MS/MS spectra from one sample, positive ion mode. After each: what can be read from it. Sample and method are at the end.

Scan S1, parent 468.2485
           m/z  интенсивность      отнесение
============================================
      145.0271            138
      147.0430            408      C9H7O2+
      177.0539           1000     C10H9O3+
      178.0586             92
      204.1003            479   C12H14NO2+
      234.1109            426   C13H16NO3+
      275.1750            120 C16H23N2O2+ (loss of C10H11NO3)
      292.2003            562 C16H26N3O2+ (loss of C10H8O3)
      322.2104            347 C17H28N3O3+ (loss of C9H6O2)
      391.1828            128
      451.2236            338 C26H31N2O5+ (loss of NH3)
      452.2239            144
      461.7407            127
      468.2488            610 C26H34N3O5+ precursor
Composition C26H34N3O5+; not identified further. Retention time: 178 s.

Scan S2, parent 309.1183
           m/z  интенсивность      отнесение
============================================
       97.0276            101      C5H5O2+
       99.0432             73      C5H7O2+
      109.0287             96      C6H5O2+
      111.0430            237 C6H7O2+ (loss of C6H14O7)
      127.0377            110 C6H7O3+ (loss of C6H14O6)
      129.0537           1000 C6H9O3+ (loss of C6H12O6)
      139.0393             85 C7H7O3+ (loss of C5H14O6)
      145.0509            102
      147.0650            518 C6H11O4+ (loss of C6H10O5)
      148.0683             82
      163.0567             82
      171.0644            206 C8H11O4+ (loss of C4H10O5)
      213.0060            110
      255.0830            144
Ion formula probably C12H21O9+. Retention time: 203 s.
Candidates for C12H22O10 [M+H-H2O]+, with the chance of each: Neohesperidose, CC1OC(OC2C(O)OC(CO)C(O)C2O)C(O)C(O)C1O, p=0.20; not listed, p=0.80

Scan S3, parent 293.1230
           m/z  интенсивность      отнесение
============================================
      109.0268            156
      111.0435            622 C6H7O2+ (loss of C6H14O6)
      113.0589            109 C6H9O2+ (loss of C6H12O6)
      129.0545            428 C6H9O3+ (loss of C6H12O5)
      137.0584            137 C8H9O2+ (loss of C4H12O6)
      147.0654            191 C6H11O4+ (loss of C6H10O4)
      149.0589            119 C9H9O2+ (loss of C3H12O6)
      153.0538           1000 C8H9O3+ (loss of C4H12O5)
      157.0496            219 C7H9O4+ (loss of C5H12O4)
      171.0646            334 C8H11O4+ (loss of C4H10O4)
      201.0749            134 C9H13O5+ (loss of C3H8O3)
      213.0752            206 C10H13O5+ (loss of C2H8O3)
      239.0887            255
      257.1023            119 C12H17O6+ (loss of 2 H2O)
Composition C12H21O8+; not identified further. Retention time: 208 s.

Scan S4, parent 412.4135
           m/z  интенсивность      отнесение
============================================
      156.1365             67
      170.1547             59    C10H20NO+
      394.4019           1000 C26H52NO+ (loss of H2O)
      395.4051            355
      396.4064             75
      412.4099             75 C26H54NO2+ precursor
Likely formula C26H53NO2 ([M+H]+, ion C26H54NO2+). Retention time: 541 s.

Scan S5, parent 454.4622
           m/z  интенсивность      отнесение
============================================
      114.0893             28
      135.1146             13
      156.1371             18
      170.1532             40
      184.1685             55    C11H22NO+
      198.1861             30
      226.2171             18
      240.2319             13
      310.3110             15
      394.4413             20
      436.4513           1000 C29H58NO+ (loss of H2O)
      437.4543            299
      438.4591             31
      454.4610            113 C29H60NO2+ precursor
Likely formula C29H59NO2 ([M+H]+, ion C29H60NO2+). Likely class: Fatty Acyls. Retention time: 595 s.
Candidates for C29H59NO2 [M+H]+, with the chance of each: CCCCCCCCCCCCCCCCCCCCCC(O)CC(=O)NCCCCC (in silico), p=0.13; CCCCCNC(=O)CCCCCCCCCCCCCCCCCCCCCCCO (in silico), p=0.08; not listed, p=0.79

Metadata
Organism or sample type: Solanum umbelliferum
Acquired on: maXis
Preparation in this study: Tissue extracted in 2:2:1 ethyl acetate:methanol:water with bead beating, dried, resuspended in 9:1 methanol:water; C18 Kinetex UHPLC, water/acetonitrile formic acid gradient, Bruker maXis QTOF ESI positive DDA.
Material: flower
Method: maXis QTOF, C18, positive mode
Title: 3D Nightshade MaXis
Repository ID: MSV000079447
